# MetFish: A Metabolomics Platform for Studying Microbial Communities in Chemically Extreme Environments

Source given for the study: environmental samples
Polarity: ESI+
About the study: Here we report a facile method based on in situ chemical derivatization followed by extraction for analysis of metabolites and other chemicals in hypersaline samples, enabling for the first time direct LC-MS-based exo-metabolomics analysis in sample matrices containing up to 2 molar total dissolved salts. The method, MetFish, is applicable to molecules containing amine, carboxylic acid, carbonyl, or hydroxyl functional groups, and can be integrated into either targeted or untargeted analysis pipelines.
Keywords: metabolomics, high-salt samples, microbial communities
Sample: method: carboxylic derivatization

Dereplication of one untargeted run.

dict(id="F1", prec_mz=253.2156, charge="1+", rt_sec=1997, peaks=[(55.055, 39, "C4H7+"), (57.071, 31, "C4H9+"), (67.055, 28, "C5H7+"), (69.071, 100, "C5H9+"), (71.086, 15, "C5H11+"), (81.070, 70, "C6H9+"), (83.086, 67, "C6H11+"), (91.055, 15, "C7H7+"), (93.070, 21, "C7H9+"), (95.086, 73, "C7H11+"), (97.102, 43, "C7H13+"), (106.029, 61), (107.086, 14, "C8H11+"), (109.101, 46, "C8H13+"), (115.054, 15), (119.048, 15), (119.086, 33, "C9H11+"), (120.056, 77), (121.102, 14, "C9H13+"), (123.117, 16, "C9H15+"), (133.101, 26, "C10H13+"), (135.043, 47), (135.117, 15, "C10H15+"), (142.065, 20), (147.117, 15), (169.076, 13), (170.060, 18), (197.082, 42)])
ID: Composition C16H29O2+; not identified further. Estimated probability 1.00.

dict(id="F2", prec_mz=299.2574, charge="1+", rt_sec=1998, peaks=[(55.055, 17, "C4H7+"), (57.071, 63, "C4H9+"), (67.055, 31, "C5H7+"), (69.071, 64, "C5H9+"), (71.086, 76, "C5H11+"), (81.070, 100, "C6H9+"), (83.086, 75, "C6H11+"), (85.102, 42, "C6H13+"), (93.070, 14, "C7H9+"), (95.086, 96, "C7H11+"), (97.102, 68, "C7H13+"), (107.086, 13, "C8H11+"), (109.101, 61, "C8H13+"), (111.117, 32, "C8H15+"), (119.086, 13, "C9H11+"), (120.056, 14), (121.101, 23, "C9H13+"), (123.117, 38, "C9H15+"), (133.101, 25, "C10H13+"), (135.117, 12, "C10H15+"), (137.132, 27, "C10H17+"), (141.127, 10, "C9H17O+"), (147.116, 19, "C11H15+"), (155.143, 46, "C10H19O+"), (161.132, 18, "C12H17+"), (175.148, 14), (245.226, 20, "C18H29+ loss of 3 H2O"), (263.236, 12)])
ID: Ion C18H35O3+, likely [M+H]+ of C18H34O3; structure open. Estimated probability 0.84.
Ranked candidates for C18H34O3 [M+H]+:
  9-Oxooctadecanoic acid, CCCCCCCCCC(=O)CCCCCCCC(=O)O, p=0.46
  10-Oxooctadecanoic acid, CCCCCCCCC(=O)CCCCCCCCC(=O)O, p=0.05
  FA 18:1+1O, CCCCCCCCC1OC1CCCCCCCC(=O)O, p=0.04
  something else, p=0.45

dict(id="F3", prec_mz=253.2157, charge="1+", rt_sec=1998, peaks=[(55.055, 34, "C4H7+"), (57.071, 29, "C4H9+"), (67.055, 27, "C5H7+"), (69.070, 100, "C5H9+"), (71.086, 16, "C5H11+"), (78.034, 13), (80.014, 13), (81.070, 62, "C6H9+"), (83.086, 64, "C6H11+"), (91.055, 13, "C7H7+"), (93.070, 14, "C7H9+"), (95.086, 74, "C7H11+"), (97.102, 40, "C7H13+"), (106.029, 68), (109.101, 39, "C8H13+"), (115.054, 21), (119.048, 15), (119.086, 30, "C9H11+"), (120.056, 88), (121.101, 14, "C9H13+"), (123.117, 15, "C9H15+"), (133.101, 26, "C10H13+"), (135.043, 51), (142.065, 25), (169.076, 16), (170.060, 20), (180.068, 13), (197.083, 50)])
ID: Composition C16H29O2+; not identified further. Estimated probability 1.00.

dict(id="F4", prec_mz=299.2574, charge="1+", rt_sec=1999, peaks=[(55.055, 19, "C4H7+"), (57.071, 72, "C4H9+"), (67.055, 30, "C5H7+"), (69.070, 75, "C5H9+"), (71.086, 72, "C5H11+"), (81.070, 91, "C6H9+"), (83.086, 81, "C6H11+"), (85.102, 47, "C6H13+"), (93.070, 18, "C7H9+"), (95.086, 100, "C7H11+"), (97.102, 77, "C7H13+"), (107.086, 15, "C8H11+"), (109.101, 55, "C8H13+"), (111.081, 11, "C7H11O+"), (111.117, 37, "C8H15+"), (119.086, 13, "C9H11+"), (120.056, 12), (121.101, 17, "C9H13+"), (123.117, 30, "C9H15+"), (133.101, 19, "C10H13+"), (135.117, 11, "C10H15+"), (137.132, 23, "C10H17+"), (147.116, 15, "C11H15+"), (155.143, 51, "C10H19O+"), (161.132, 18, "C12H17+"), (175.148, 16), (245.227, 26, "C18H29+ loss of 3 H2O"), (263.237, 12, "C18H31O+ loss of 2 H2O")])
ID: Ion C18H35O3+, likely [M+H]+ of C18H34O3; structure open. Likely class: Fatty Acyls. Estimated probability 0.84.
Ranked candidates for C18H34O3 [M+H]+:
  9-Oxooctadecanoic acid, CCCCCCCCCC(=O)CCCCCCCC(=O)O, p=0.46
  10-Oxooctadecanoic acid, CCCCCCCCC(=O)CCCCCCCCC(=O)O, p=0.05
  FA 18:1+1O, CCCCCCCCC1OC1CCCCCCCC(=O)O, p=0.04
  something else, p=0.45

dict(id="F5", prec_mz=241.2157, charge="1+", rt_sec=1999, peaks=[(55.055, 9, "C4H7+"), (57.071, 37, "C4H9+"), (59.050, 15, "C3H7O+"), (69.070, 62, "C5H9+"), (71.086, 24, "C5H11+"), (81.070, 5, "C6H9+"), (83.086, 26, "C6H11+"), (85.102, 13, "C6H13+"), (87.045, 100, "C4H7O2+"), (91.042, 11), (95.086, 9, "C7H11+"), (97.065, 4, "C6H9O+"), (97.102, 26, "C7H13+"), (101.060, 11, "C5H9O2+"), (107.085, 4, "C8H11+"), (109.101, 8, "C8H13+"), (111.081, 10, "C7H11O+"), (111.117, 18, "C8H15+"), (115.076, 11, "C6H11O2+"), (120.056, 8), (121.101, 5, "C9H13+"), (122.024, 18), (135.117, 5), (139.111, 6, "C9H15O+"), (149.132, 5), (153.127, 5, "C10H17O+ loss of C5H12O"), (183.079, 7), (211.074, 8)])
ID: Ion C15H29O2+, likely [M+H]+ of C15H28O2; structure open. Estimated probability 0.96.

dict(id="F6", prec_mz=253.2157, charge="1+", rt_sec=2000, peaks=[(55.055, 41, "C4H7+"), (57.071, 36, "C4H9+"), (67.055, 28, "C5H7+"), (69.070, 100, "C5H9+"), (71.086, 18, "C5H11+"), (81.070, 63, "C6H9+"), (83.086, 65, "C6H11+"), (85.102, 11, "C6H13+"), (91.055, 16, "C7H7+"), (93.070, 15, "C7H9+"), (95.086, 77, "C7H11+"), (97.102, 33, "C7H13+"), (105.070, 15, "C8H9+"), (106.029, 61), (107.086, 16, "C8H11+"), (109.101, 40, "C8H13+"), (115.054, 12), (119.086, 31, "C9H11+"), (120.056, 72), (121.101, 12, "C9H13+"), (123.117, 16, "C9H15+"), (133.101, 22, "C10H13+"), (134.035, 14), (135.043, 36), (142.065, 15), (147.117, 15), (170.060, 17), (197.083, 36)])
ID: Composition C16H29O2+; not identified further. Estimated probability 1.00.

dict(id="F7", prec_mz=253.2157, charge="1+", rt_sec=2000, peaks=[(55.055, 33, "C4H7+"), (57.071, 31, "C4H9+"), (67.055, 28, "C5H7+"), (69.071, 100, "C5H9+"), (71.086, 15, "C5H11+"), (81.070, 67, "C6H9+"), (83.086, 70, "C6H11+"), (91.055, 15, "C7H7+"), (93.070, 17, "C7H9+"), (95.086, 73, "C7H11+"), (97.102, 37, "C7H13+"), (105.070, 12, "C8H9+"), (106.029, 54), (107.086, 16, "C8H11+"), (109.101, 48, "C8H13+"), (111.117, 12, "C8H15+"), (115.054, 17), (119.086, 30, "C9H11+"), (120.056, 77), (121.101, 12, "C9H13+"), (123.117, 20, "C9H15+"), (133.101, 24, "C10H13+"), (135.043, 38), (142.065, 16), (147.117, 20), (169.076, 13), (170.060, 15), (197.082, 38)])
ID: Composition C16H29O2+; not identified further. Estimated probability 1.00.

dict(id="F8", prec_mz=241.2157, charge="1+", rt_sec=2000, peaks=[(55.055, 8, "C4H7+"), (57.071, 32, "C4H9+"), (59.050, 14, "C3H7O+"), (69.070, 59, "C5H9+"), (71.086, 25, "C5H11+"), (81.070, 4), (83.086, 25, "C6H11+"), (85.102, 8, "C6H13+"), (87.045, 100, "C4H7O2+"), (91.042, 6), (93.070, 3), (95.086, 10, "C7H11+"), (97.065, 4, "C6H9O+"), (97.102, 24, "C7H13+"), (101.060, 10, "C5H9O2+"), (107.086, 5, "C8H11+"), (109.102, 8, "C8H13+"), (111.081, 10, "C7H11O+"), (111.117, 16, "C8H15+"), (115.076, 8, "C6H11O2+"), (120.056, 6), (121.101, 5, "C9H13+"), (122.024, 10), (135.117, 5), (139.112, 5, "C9H15O+"), (149.132, 4), (153.127, 4), (211.074, 5)])
ID: Ion C15H29O2+, likely [M+H]+ of C15H28O2; structure open. Estimated probability 0.97.
